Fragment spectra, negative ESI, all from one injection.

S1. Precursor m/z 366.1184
strong (>30%): 186.0556 [C11H8NO2-] 204.0663 [C11H10NO3-] 366.1185 [precursor]
medium (5-30%): 59.0138 [C2H3O2-] 89.0243 [C3H5O3-] 101.0241 [C4H5O3-] 119.0349 [C4H7O4-] 142.0659 [C10H8N-] 246.0768 [C13H12NO4-]
weak (<5%): 71.0137 113.0242 116.0501
Result: Ion C17H20NO8-, likely [M-H]- of C17H21NO8; structure open. Likely class: Indoles and derivatives. (p = 0.98). Elutes at 3.6 min. CE 30.
Candidates for C17H21NO8 [M-H]-, with the chance of each: O=C(O)C(Cc1c[nH]c2ccccc12)OC1OC(CO)C(O)C(O)C1O (in silico) (0.22); O=C(OC1OC(CO)C(O)C(O)C1O)C(O)Cc1cc2ccccc2[nH]1 (0.05); other (0.73)

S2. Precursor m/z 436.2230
strong (>30%): 119.0499 [C8H7O-] 316.1653 [C17H22N3O3-] 436.2226 [precursor]
medium (5-30%): 145.0291 [C9H5O2-] 290.1866 [C16H24N3O2-]
Result: Tentative: Dicoumaroyl Spermidine (C25H31N3O4, [M-H]-), C(=CC(=O)NCCCNCCCCNC(=O)C=Cc1ccc(O)cc1)c1ccc(O)cc1, or a close isomer. Compound class: Benzene and substituted derivatives. Elutes at 3.6 min. CE 30.

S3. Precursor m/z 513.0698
strong (>30%): 337.0381 [C15H13O7S-] 433.1129 [C21H21O10- (loss of SO3)]
medium (5-30%): 113.0244 [C5H5O3-] 175.0244 [C6H7O6-] 257.0819 [C15H13O4-] 271.0970 [C16H15O4-] 351.0532 [C16H15O7S-]
weak (<5%): 57.0130 80.9651 338.0421
Result: Ion C21H21O13S-, likely [M-H]- of C21H22O13S; structure open. (p = 0.98). Elutes at 3.6 min. CE 30.

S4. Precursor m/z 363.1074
strong (>30%): 165.0555 [C9H9O3-] 167.0347 [C8H7O4-] 195.0656 [C10H11O4-]
medium (5-30%): 80.9652 123.0452 [C7H7O2-] 150.0323 152.0119 202.9293 256.0731 271.0966 [C16H15O4- (loss of C2H4O4)] 283.0603 [C16H11O5- (loss of C2H8O3)] 315.0869 [C17H15O6- (loss of CH4O2)]
weak (<5%): 59.0136 113.0230 180.0425 309.1818
Result: The ion is C18H19O8-. (p = 1.00). Elutes at 3.6 min. CE 30.

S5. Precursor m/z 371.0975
strong (>30%): 121.0293 [C7H5O2-] 249.0611 [C9H13O8-]
medium (5-30%): 59.0137 [C2H3O2-] 75.0086 [C2H3O3-] 85.0293 [C4H5O2-] 99.0088 [C4H3O3-] 113.0242 [C5H5O3-] 167.0345 231.0504 [C9H11O7-] 371.0956 [precursor]
weak (<5%): 71.0137 [C3H3O2-] 87.0089 [C3H3O3-] 89.0241 [C3H5O3-] 95.0140 [C5H3O2-] 117.0192 [C4H5O4-] 175.0248 [C6H7O6-]
Result: Level 2: 6-(3-benzoyloxy-2-hydroxypropoxy)-3,4,5-trihydroxyoxane-2-carboxylic acid | C16H20O10 | [M-H]- | O=C(OCC(O)COC1OC(C(=O)O)C(O)C(O)C1O)c1ccccc1 Regioisomers cannot be ruled out by MS2. Compound class: Organic oxygen compounds > Organooxygen compounds. Elutes at 3.6 min. CE 30.

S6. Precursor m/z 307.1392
strong (>30%): 145.0867 [C7H13O3-] 307.1389 [precursor]
medium (5-30%): 59.0137 [C2H3O2-] 71.0137 [C3H3O2-] 89.0242 [C3H5O3-] 101.0242 [C4H5O3-] 113.0242 [C5H5O3-] 119.0347 [C4H7O4-]
weak (<5%): 96.9599 98.9560 127.0761 [C7H11O2-] 187.0968 [C9H15O4-]
Result: The ion is C13H23O8-. Likely class: Fatty Acyls. (p = 1.00). Elutes at 3.6 min. CE 30.

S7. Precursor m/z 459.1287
strong (>30%): 295.0969 [C18H15O4-] 325.1072 [C19H17O5-] 339.0863 [C19H15O6-]
medium (5-30%): 113.0244 [C5H5O3-] 283.0607 [C16H11O5-] 307.0966 [C19H15O4-] 369.0974 [C20H17O7- (loss of C3H6O3)]
weak (<5%): 119.0500 175.0401 [C10H7O3-] 267.1032
Result: Ion C23H23O10-, likely [M-H]- of C23H24O10; structure open. (p = 0.94). Elutes at 3.6 min. CE 30.

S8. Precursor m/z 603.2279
strong (>30%): 153.0920 [C9H13O2-] 205.1226 [C13H17O2-] 367.1747 [C19H27O7-] 385.1849 [C19H29O8-] 517.2287 [C24H37O12- (loss of C3H2O3)] 559.2372 [C26H39O13- (loss of CO2)]
medium (5-30%): 71.0138 [C3H3O2-] 80.9653 89.0240 [C3H5O3-] 99.0085 [C4H3O3-] 101.0244 [C4H5O3-] 113.0244 [C5H5O3-] 131.0354 [C5H7O4-] 143.0348 [C6H7O4-] 149.0455 [C5H9O5-] 152.0844 [C9H12O2-•] 161.0457 [C6H9O5-] 191.0556 [C7H11O6-] 203.0558 [C8H11O6-] 223.1341 [C13H19O3-] 427.1928 499.2192
weak (<5%): 229.1512 303.2937
Result: Ion C27H39O15-, likely [M-H]- of C27H40O15; structure open. Likely class: Fatty Acyls. (p = 0.99). Elutes at 3.6 min. CE 30.
Candidates for C27H40O15 [M-H]-, with the chance of each: CC1=CC(=O)CC(C)(C)C1(O)C=CC(C)OC1OC(COC(=O)CC(=O)O)C(O)C(O)C1OC1OCC(O)(CO)C1O (in silico) (0.11); other (0.89)

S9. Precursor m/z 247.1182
strong (>30%): 75.0086 [C2H3O3-] 247.1180 [precursor]
medium (5-30%): 79.9572 80.9651 111.0813 160.0179 171.1022 [C9H15O3- (loss of C2H4O3)] 173.0816
weak (<5%): 59.0137 85.0293 99.0085 113.0242 167.0345 185.1178 [C10H17O3- (loss of CH2O3)] 201.1129 [C10H17O4- (loss of CH2O2)] 241.0865
Result: [M-H]- of C11H20O6; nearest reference O=C(O)CCCCCCCC(O)C(O)C(=O)O, or a close isomer. Lipid shorthand: FA 11:1;O4. Elutes at 3.6 min. CE 30.

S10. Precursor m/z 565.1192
strong (>30%): 85.0293 [C4H5O2-] 129.0191 [C5H5O4-] 193.0502 [C10H9O4-]
medium (5-30%): 111.0086 [C5H3O3-] 147.0297 [C5H7O5-] 173.0089 [C6H5O6-] 191.0191 [C6H7O7-] 197.0451 [C9H9O5-] 265.0713 [C13H13O6-] 327.0711 [C14H15O9-] 519.2422
weak (<5%): 175.0400 209.0292 261.0761 367.2114
Result: Ion C25H25O15-, likely [M-H]- of C25H26O15; structure open. (p = 0.99). Elutes at 3.6 min. CE 30.
Candidates for C25H26O15 [M-H]-, with the chance of each: COc1cc(C=CC(=O)OC(C(=O)O)C(O)C(O)C(OC(=O)c2cc(OC)c(O)c(OC)c2)C(=O)O)ccc1O (in silico) (0.09); COc1cc(C=CC(=O)OC(C(O)C(=O)O)C(O)C(OC(=O)c2cc(OC)c(O)c(OC)c2)C(=O)O)ccc1O (in silico) (0.04); COc1cc(C=CC(=O)OC(C(OC(=O)c2cc(OC)c(O)c(OC)c2)C(=O)O)C(O)C(O)C(=O)O)ccc1O (in silico) (0.03); other (0.84)

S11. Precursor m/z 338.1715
strong (>30%): 114.0558 [C5H8NO2-] 223.1083 [C11H15N2O3-]
medium (5-30%): 176.0354 [C9H6NO3-] 294.1813 [C15H24N3O3- (loss of CO2)] 338.1721 [precursor]
weak (<5%): 128.0357 180.1031 [C10H14NO2-] 295.0970
Result: The ion is C16H24N3O5-. Likely class: Polypeptides. (p = 1.00). Elutes at 3.6 min. CE 30.

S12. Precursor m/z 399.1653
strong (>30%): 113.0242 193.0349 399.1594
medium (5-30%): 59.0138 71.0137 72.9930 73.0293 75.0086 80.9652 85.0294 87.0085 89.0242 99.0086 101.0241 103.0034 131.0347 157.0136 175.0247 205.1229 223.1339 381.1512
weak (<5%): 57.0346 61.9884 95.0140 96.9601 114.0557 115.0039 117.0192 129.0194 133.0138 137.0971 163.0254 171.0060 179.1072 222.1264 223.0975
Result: No annotation. Elutes at 3.6 min. CE 30.

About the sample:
Organism or sample type: Mus musculus
Mass spectrometer: Thermo Orbitrap Exploris 120
Sample metadata: strain: C57BL/6J; dose: 12 mg/kg; treatment: sodium fluoride (gavage); material: ileal contents; time: 8 weeks; extract: 80% methanol-water
Dataset: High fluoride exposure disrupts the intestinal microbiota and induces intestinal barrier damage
